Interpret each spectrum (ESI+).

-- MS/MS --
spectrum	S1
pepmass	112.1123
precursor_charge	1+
(67.055;6.7) C5H7+ (C2H7N lost)
(93.070;1.9)
(95.086;60.5) C7H11+ (NH3 lost)
(112.112;100.0) C7H14N+ precursor
-> Composition C7H14N+; not identified further. (p = 1.00). tR 0.0 min. Energy setting: 35.

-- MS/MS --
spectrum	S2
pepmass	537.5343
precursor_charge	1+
(69.071;7.6) C5H9+
(71.086;3.7)
(81.070;3.9)
(83.086;10.3) C6H11+
(95.086;5.0) C7H11+
(97.102;9.9) C7H13+
(100.076;3.5)
(109.101;2.8)
(111.081;2.7)
(111.117;5.0) C8H15+
(114.091;3.6)
(121.101;3.9)
(135.117;4.9) C10H15+
(149.132;3.2)
(247.242;3.9)
(256.263;100.0) C16H34NO+
(282.279;3.5)
(297.289;4.0) C18H37N2O+
-> Composition C34H69N2O2+; not identified further. Likely class: Fatty Acyls. (p = 0.90). tR 1.8 min. Energy setting: 35.

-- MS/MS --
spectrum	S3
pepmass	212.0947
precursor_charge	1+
(58.066;1.4) C3H8N+ (C4H10O4S lost)
(59.050;0.5) C3H7O+ (C4H11NO3S lost)
(72.081;4.4) C4H10N+ (C3H8O4S lost)
(90.092;12.9) C4H12NO+ (C3H6O3S lost)
(123.011;7.9) C3H7O3S+ (C4H11NO lost)
(164.038;0.8) C5H10NO3S+ (C2H8O lost)
(168.069;4.7) C5H14NO3S+ (C2H4O lost)
(212.095;100.0) C7H18NO4S+ precursor
-> Composition C7H18NO4S+; not identified further. Likely class: Organic sulfonic acids and derivatives. (p = 1.00). tR 0.1 min. Energy setting: 35.

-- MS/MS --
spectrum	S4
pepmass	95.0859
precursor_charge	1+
(55.055;1.9)
(67.055;53.2) C5H7+ (C2H4 lost)
(68.050;16.5)
(89.990;1.6)
(91.055;2.3)
(93.070;16.5)
(95.086;100.0) C7H11+ precursor
-> Composition C7H11+; not identified further. (p = 0.99). tR 0.1 min. Energy setting: 35.

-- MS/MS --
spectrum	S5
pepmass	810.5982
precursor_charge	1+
(60.081;2.5)
(86.097;15.7) C5H12N+
(125.000;6.2) C2H6O4P+
(184.073;100.0) C5H15NO4P+
-> Fragments are those of a phosphatidylcholine. Mass fits PC 38:4, C46H84NO8P, as [M+H]+. Sum composition; the individual chains are not resolved. tR 1.7 min. Energy setting: 35.

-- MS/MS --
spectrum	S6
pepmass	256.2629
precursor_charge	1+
(57.071;3.1) C4H9+ (C12H25NO lost)
(69.071;1.7) C5H9+ (C11H25NO lost)
(71.086;3.7) C5H11+ (C11H23NO lost)
(74.061;3.9) C3H8NO+ (C13H26 lost)
(83.086;1.6) C6H11+ (C10H23NO lost)
(85.101;1.4) C6H13+ (C10H21NO lost)
(88.076;17.1) C4H10NO+ (C12H24 lost)
(95.086;0.8) C7H11+ (C9H23NO lost)
(97.065;0.6)
(97.101;1.1) C7H13+ (C9H21NO lost)
(100.076;1.3) C5H10NO+ (C11H24 lost)
(102.092;11.6) C5H12NO+ (C11H22 lost)
(114.091;0.9)
(116.107;4.4) C6H14NO+ (C10H20 lost)
(130.123;1.9) C7H16NO+ (C9H18 lost)
(144.138;0.9) C8H18NO+ (C8H16 lost)
(158.154;0.8) C9H20NO+ (C7H14 lost)
(256.263;100.0) C16H34NO+ precursor
-> [M+H]+, C16H33NO, C(CCC)CCCCCCCCCCCC(N)=O, Palmitamide [level 2] Lipid shorthand: FA 16:0 amide. Branching and double-bond position are not determined by this spectrum. Class: Lipids and lipid-like molecules / Fatty Acyls. Possibly an in-source product of S2. tR 1.8 min. Energy setting: 35.

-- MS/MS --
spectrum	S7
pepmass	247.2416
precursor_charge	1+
(67.055;24.0) C5H7+ (C13H24 lost)
(69.071;16.4) C5H9+ (C13H22 lost)
(79.055;21.8) C6H7+ (C12H24 lost)
(81.070;49.0) C6H9+ (C12H22 lost)
(83.086;18.6) C6H11+ (C12H20 lost)
(93.070;58.4) C7H9+ (C11H22 lost)
(95.086;60.3) C7H11+ (C11H20 lost)
(97.102;11.1) C7H13+ (C11H18 lost)
(107.086;57.9) C8H11+ (C10H20 lost)
(109.101;30.8) C8H13+ (C10H18 lost)
(121.101;90.3) C9H13+ (C9H18 lost)
(123.117;13.4) C9H15+ (C9H16 lost)
(135.117;100.0) C10H15+ (C8H16 lost)
(149.133;58.2) C11H17+ (C7H14 lost)
(163.148;26.7) C12H19+ (C6H12 lost)
(177.164;13.8) C13H21+ (C5H10 lost)
(191.180;11.1) C14H23+ (C4H8 lost)
(247.242;51.5) C18H31+ precursor
-> Composition C18H31+; not identified further. (p = 1.00). tR 1.8 min. Energy setting: 35.

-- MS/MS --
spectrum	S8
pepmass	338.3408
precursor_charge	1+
(69.070;82.7) C5H9+
(71.086;37.8) C5H11+
(83.086;100.0) C6H11+
(95.086;62.7) C7H11+
(97.101;73.7) C7H13+
(121.101;41.1) C9H13+
(125.096;41.4) C8H13O+
(194.861;36.1)
-> Composition C22H44NO+; not identified further. (p = 1.00). tR 1.4 min. Energy setting: 35.

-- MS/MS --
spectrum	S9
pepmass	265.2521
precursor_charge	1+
(67.055;34.1) C5H7+ (C13H26O lost)
(69.071;100.0) C5H9+ (C13H24O lost)
(81.070;69.9) C6H9+ (C12H24O lost)
(83.086;98.7) C6H11+ (C12H22O lost)
(93.070;29.9) C7H9+ (C11H24O lost)
(95.086;85.4) C7H11+ (C11H22O lost)
(97.065;18.4) C6H9O+ (C12H24 lost)
(97.102;87.5) C7H13+ (C11H20O lost)
(107.086;25.0) C8H11+ (C10H22O lost)
(109.101;47.3) C8H13+ (C10H20O lost)
(111.081;17.9) C7H11O+ (C11H22 lost)
(111.117;29.4) C8H15+ (C10H18O lost)
(121.101;45.4) C9H13+ (C9H20O lost)
(123.117;18.3) C9H15+ (C9H18O lost)
(135.117;43.7) C10H15+ (C8H18O lost)
(149.132;27.8) C11H17+ (C7H16O lost)
(247.242;19.5) C18H31+ (H2O lost)
(265.252;31.8) C18H33O+ precursor
-> Composition C18H33O+; not identified further. Likely class: Fatty Acyls. (p = 1.00). tR 1.8 min. Energy setting: 35.

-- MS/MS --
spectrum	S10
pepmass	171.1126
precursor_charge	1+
(72.045;8.5) C3H6NO+ (C5H9NO lost)
(83.086;3.7) C6H11+ (C2H4N2O2 lost)
(89.072;12.4) C3H9N2O+ (C5H6O lost)
(108.081;3.0) C7H10N+ (CH5NO2 lost)
(114.092;6.3) C6H12NO+ (C2H3NO lost)
(125.108;51.8) C7H13N2+ (CH2O2 lost)
(126.092;6.3) C7H12NO+ (CH3NO lost)
(142.087;3.9) C7H12NO2+ (CH3N lost)
(153.102;2.1)
(154.086;5.9) C8H12NO2+ (NH3 lost)
(171.113;100.0) C8H15N2O2+ precursor
-> Composition C8H15N2O2+; not identified further. (p = 0.99). tR 0.1 min. Energy setting: 35.

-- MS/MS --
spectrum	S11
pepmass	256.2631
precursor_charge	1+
(57.070;4.9) C4H9+ (C12H25NO lost)
(69.070;1.5) C5H9+ (C11H25NO lost)
(71.086;4.1) C5H11+ (C11H23NO lost)
(74.061;4.9) C3H8NO+ (C13H26 lost)
(83.086;1.2) C6H11+ (C10H23NO lost)
(85.101;1.1) C6H13+ (C10H21NO lost)
(88.076;17.5) C4H10NO+ (C12H24 lost)
(97.101;1.5) C7H13+ (C9H21NO lost)
(100.076;1.6) C5H10NO+ (C11H24 lost)
(102.092;11.7) C5H12NO+ (C11H22 lost)
(116.107;4.2) C6H14NO+ (C10H20 lost)
(130.123;1.5) C7H16NO+ (C9H18 lost)
(144.138;1.3) C8H18NO+ (C8H16 lost)
(256.263;100.0) C16H34NO+ precursor
-> Putatively Palmitamide (C16H33NO, [M+H]+): C(CCCCC)CCCCCCCCCC(N)=O Branching and double-bond position are not determined by this spectrum. tR 2.1 min. Energy setting: 35.

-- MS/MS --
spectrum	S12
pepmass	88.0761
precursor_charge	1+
(68.050;1.3)
(70.066;24.5) C4H8N+ (H2O lost)
(88.076;100.0) C4H10NO+ precursor
-> Ion C4H10NO+, likely [M+H]+ of C4H9NO; structure open. (p = 0.97). tR 1.1 min. Energy setting: 35.
Possible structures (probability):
2-(1-Aziridinyl)ethanol, OCCN1CC1 as [M+H]+, p=9%
Morpholine, C1COCCN1 as [M+H]+, p=6%
Diethanolamine, OCCNCCO as [M+H-H2O]+, p=5%
pyrrolidin-3-ol, OC1CCNC1 as [M+H]+, p=4%
something else, p=76%

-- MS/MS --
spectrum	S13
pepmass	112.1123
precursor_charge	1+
(67.055;6.3) C5H7+ (C2H7N lost)
(93.070;1.6)
(95.061;1.3)
(95.086;60.4) C7H11+ (NH3 lost)
(112.112;100.0) C7H14N+ precursor
-> Composition C7H14N+; not identified further. (p = 1.00). tR 0.4 min. Energy setting: 35.

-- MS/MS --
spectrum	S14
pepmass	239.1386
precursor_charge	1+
(56.050;4.6) C3H6N+ (C9H13NO3 lost)
(60.964;2.1)
(70.983;2.3)
(73.973;2.4)
(91.055;4.5) C7H7+ (C5H12N2O3 lost)
(147.983;2.8)
(148.113;4.2) C10H14N+ (C2H5NO3 lost)
(164.106;3.2)
(165.138;16.4) C10H17N2+ (C2H2O3 lost)
(166.123;6.0) C10H16NO+ (C2H3NO2 lost)
(176.107;6.4) C11H14NO+ (CH5NO2 lost)
(193.134;100.0) C11H17N2O+ (CH2O2 lost)
(194.118;5.5) C11H16NO2+ (CH3NO lost)
(212.128;17.6) C11H18NO3+ (HCN lost)
(221.130;4.1)
(239.139;19.3) C12H19N2O3+ precursor
-> Composition C12H19N2O3+; not identified further. Likely class: Carboxylic acids and derivatives. (p = 0.98). tR 0.6 min. Energy setting: 35.
Possible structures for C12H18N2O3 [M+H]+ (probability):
O=C(O)C1C2CNCC(C2)C2CCCC(=O)N21, p=4%
2-amino-6-(2-formyl-5-methylpyrrol-1-yl)hexanoic acid, Cc1ccc(C=O)n1CCCCC(N)C(=O)O (in silico), p=4%
O=C(O)C1CC2(CN1)CC1(CCCC1)NC2=O, p=3%
something else, p=89%

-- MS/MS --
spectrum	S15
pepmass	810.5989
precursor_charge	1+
(60.082;2.6)
(86.097;14.0) C5H12N+
(125.000;6.3) C2H6O4P+
(184.073;100.0) C5H15NO4P+
-> phosphatidylcholine; PC 38:4; C46H84NO8P; [M+H]+. Sum composition; the individual chains are not resolved. tR 2.1 min. Energy setting: 35.

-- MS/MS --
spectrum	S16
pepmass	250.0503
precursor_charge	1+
(117.857;27.6)
(160.113;30.1)
(160.968;100.0) C3H6KO3S+ (C4H11NO lost)
(250.051;44.2) C7H17KNO4S+ precursor
-> Composition C7H17KNO4S+; not identified further. Another ion of the same compound would help confirm this. (p = 0.97). tR 1.3 min. Energy setting: 35.

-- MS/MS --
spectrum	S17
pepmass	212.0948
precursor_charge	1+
(58.066;1.0) C3H8N+ (C4H10O4S lost)
(72.081;4.6) C4H10N+ (C3H8O4S lost)
(90.092;13.6) C4H12NO+ (C3H6O3S lost)
(123.011;9.0) C3H7O3S+ (C4H11NO lost)
(164.038;0.6) C5H10NO3S+ (C2H8O lost)
(168.069;4.3) C5H14NO3S+ (C2H4O lost)
(212.095;100.0) C7H18NO4S+ precursor
-> Composition C7H18NO4S+; not identified further. Likely class: Organic sulfonic acids and derivatives. (p = 1.00). tR 0.5 min. Energy setting: 35.

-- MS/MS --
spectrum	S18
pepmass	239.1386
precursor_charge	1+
(56.050;3.8)
(85.908;2.8)
(110.060;3.9)
(165.139;21.2) C10H17N2+ (C2H2O3 lost)
(166.123;4.7) C10H16NO+ (C2H3NO2 lost)
(176.107;10.1) C11H14NO+ (CH5NO2 lost)
(193.134;100.0) C11H17N2O+ (CH2O2 lost)
(212.128;18.5) C11H18NO3+ (HCN lost)
(221.129;4.3) C12H17N2O2+ (H2O lost)
(239.139;25.8) C12H19N2O3+ precursor
-> Composition C12H19N2O3+; not identified further. Likely class: Carboxylic acids and derivatives. (p = 0.98). tR 0.2 min. Energy setting: 35.
Possible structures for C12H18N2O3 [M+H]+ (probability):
O=C(O)C1C2CNCC(C2)C2CCCC(=O)N21, p=4%
2-amino-6-(2-formyl-5-methylpyrrol-1-yl)hexanoic acid, Cc1ccc(C=O)n1CCCCC(N)C(=O)O (in silico), p=4%
O=C(O)C1CC2(CN1)CC1(CCCC1)NC2=O, p=3%
something else, p=89%

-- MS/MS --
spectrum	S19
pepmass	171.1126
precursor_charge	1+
(72.045;9.1) C3H6NO+ (C5H9NO lost)
(72.049;1.2)
(83.086;2.2) C6H11+ (C2H4N2O2 lost)
(89.071;11.9) C3H9N2O+ (C5H6O lost)
(108.081;2.4) C7H10N+ (CH5NO2 lost)
(114.092;5.6) C6H12NO+ (C2H3NO lost)
(125.107;52.8) C7H13N2+ (CH2O2 lost)
(126.092;6.4) C7H12NO+ (CH3NO lost)
(142.086;4.9) C7H12NO2+ (CH3N lost)
(143.118;1.2)
(153.102;2.8) C8H13N2O+ (H2O lost)
(154.086;6.2) C8H12NO2+ (NH3 lost)
(171.113;100.0) C8H15N2O2+ precursor
-> Composition C8H15N2O2+; not identified further. (p = 0.99). tR 0.5 min. Energy setting: 35.

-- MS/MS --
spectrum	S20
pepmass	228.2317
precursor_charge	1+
(57.071;3.6) C4H9+ (C10H21NO lost)
(69.071;1.9) C5H9+ (C9H21NO lost)
(71.086;3.6) C5H11+ (C9H19NO lost)
(74.061;3.9) C3H8NO+ (C11H22 lost)
(83.086;1.7) C6H11+ (C8H19NO lost)
(85.102;1.9) C6H13+ (C8H17NO lost)
(86.061;1.0) C4H8NO+ (C10H22 lost)
(88.076;20.5) C4H10NO+ (C10H20 lost)
(95.086;2.1) C7H11+ (C7H19NO lost)
(97.102;0.8) C7H13+ (C7H17NO lost)
(100.076;1.0) C5H10NO+ (C9H20 lost)
(102.092;12.4) C5H12NO+ (C9H18 lost)
(109.101;1.0) C8H13+ (C6H17NO lost)
(116.107;3.4) C6H14NO+ (C8H16 lost)
(130.123;1.8) C7H16NO+ (C7H14 lost)
(144.138;0.7)
(158.154;0.8)
(228.232;100.0) C14H30NO+ precursor
-> Tetradecanamide, CCCCCCCCCCCCCC(N)=O or a close isomer (C14H29NO, [M+H]+). Likely class: Fatty Acyls. (p = 0.93). tR 1.9 min. Energy setting: 35.
Possible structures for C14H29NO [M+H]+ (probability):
Tetradecanamide, CCCCCCCCCCCCCC(N)=O, p=93%
something else, p=7%

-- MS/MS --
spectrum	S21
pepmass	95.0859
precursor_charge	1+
(54.035;1.9)
(55.055;2.5) C4H7+ (C3H4 lost)
(67.055;57.0) C5H7+ (C2H4 lost)
(68.050;20.2)
(87.018;1.4)
(91.055;2.7)
(93.070;13.4)
(95.086;100.0) C7H11+ precursor
-> Composition C7H11+; not identified further. (p = 0.99). tR 0.5 min. Energy setting: 35.

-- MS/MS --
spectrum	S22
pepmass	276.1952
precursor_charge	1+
(57.071;7.5) C4H9+
(161.097;5.0) C11H13O+ (C6H13NO lost)
(177.128;8.8) C12H17O+ (C5H9NO lost)
(217.159;3.6)
(233.190;15.1) C16H25O+ (HNCO lost)
(234.161;2.3)
(234.185;100.0) C15H24NO+ (C2H2O lost)
-> Composition C17H26NO2+; not identified further. (p = 0.99). tR 0.5 min. Energy setting: 35.

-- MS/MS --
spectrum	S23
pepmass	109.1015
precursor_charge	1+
(67.055;80.0) C5H7+ (C3H6 lost)
(80.899;10.4)
(81.070;29.1) C6H9+ (C2H4 lost)
(109.101;100.0) C8H13+ precursor
-> Composition C8H13+; not identified further. (p = 1.00). tR 0.4 min. Energy setting: 35.

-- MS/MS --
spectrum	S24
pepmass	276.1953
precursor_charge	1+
(57.071;8.3) C4H9+
(161.096;7.0) C11H13O+ (C6H13NO lost)
(177.128;8.0) C12H17O+ (C5H9NO lost)
(178.123;2.3)
(217.160;4.4) C15H21O+ (C2H5NO lost)
(220.133;2.4)
(233.190;16.6) C16H25O+ (HNCO lost)
(234.161;3.3)
(234.185;100.0) C15H24NO+ (C2H2O lost)
(234.209;2.2)
-> Composition C17H26NO2+; not identified further. (p = 0.93). tR 0.1 min. Energy setting: 35.
Possible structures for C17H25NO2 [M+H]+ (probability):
CC(C)(C)c1cc(C2CC(=O)N2)cc(C(C)(C)C)c1O (in silico), p=10%
3-(3,5-ditert-butyl-2-hydroxyphenyl)prop-2-enamide, CC(C)(C)c1cc(C=CC(N)=O)c(O)c(C(C)(C)C)c1, p=3%
something else, p=87%

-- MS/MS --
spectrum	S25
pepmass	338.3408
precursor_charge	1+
(57.071;39.4) C4H9+
(58.019;24.4)
(69.071;100.0) C5H9+
(71.086;42.9) C5H11+
(73.007;28.7)
(81.070;52.1) C6H9+
(83.086;91.5) C6H11+
(85.102;58.0) C6H13+
(86.061;33.5) C4H8NO+
(95.086;43.6) C7H11+
(97.102;58.2) C7H13+
(114.091;38.7) C6H12NO+
(121.101;34.2) C9H13+
(135.117;43.6) C10H15+
(135.128;31.3)
-> Level 3: C22H43NO | [M+H]+ | FA 22:1 amide or isomer. tR 1.0 min. Energy setting: 35.

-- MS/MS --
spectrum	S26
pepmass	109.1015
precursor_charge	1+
(67.055;80.4) C5H7+ (C3H6 lost)
(81.070;37.8) C6H9+ (C2H4 lost)
(85.955;12.5)
(100.908;14.1)
(109.102;100.0) C8H13+ precursor
-> Composition C8H13+; not identified further. (p = 0.96). tR 0.7 min. Energy setting: 35.

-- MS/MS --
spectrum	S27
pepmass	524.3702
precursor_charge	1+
(60.082;4.1) C3H10N+
(86.097;18.8) C5H12N+
(104.107;60.5) C5H14NO+
(125.000;7.1) C2H6O4P+
(184.073;100.0) C5H15NO4P+
(341.304;2.3)
-> Lipid: LPC 18:0 (C26H54NO7P, [M+H]+). The spectrum gives chain length, not branching or attachment site. tR 1.9 min. Energy setting: 35.

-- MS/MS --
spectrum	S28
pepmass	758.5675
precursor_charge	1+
(60.081;2.4)
(86.097;14.2) C5H12N+
(125.000;5.7) C2H6O4P+
(184.073;100.0) C5H15NO4P+
-> phosphatidylcholine; PC 34:2; C42H80NO8P; [M+H]+. tR 1.7 min. Energy setting: 35.

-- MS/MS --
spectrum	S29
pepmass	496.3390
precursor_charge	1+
(60.081;3.8)
(86.097;18.5) C5H12N+
(104.107;62.2) C5H14NO+
(125.000;6.4) C2H6O4P+
(184.073;100.0) C5H15NO4P+
(313.273;3.5)
-> Level 3: LPC 16:0 | C24H50NO7P | [M+H]+. tR 2.0 min. Energy setting: 35.

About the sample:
Organism or sample type: Mus musculus
MS platform: Thermo Q Exactive Orbitrap
Run details: method: HILIC, polarity switching, 13C-glucose tracing; genotype: wild type; material: placenta; chromatography: HILIC; SeQuant ZIC-HILIC (150 x 2.1mm,5um)
Data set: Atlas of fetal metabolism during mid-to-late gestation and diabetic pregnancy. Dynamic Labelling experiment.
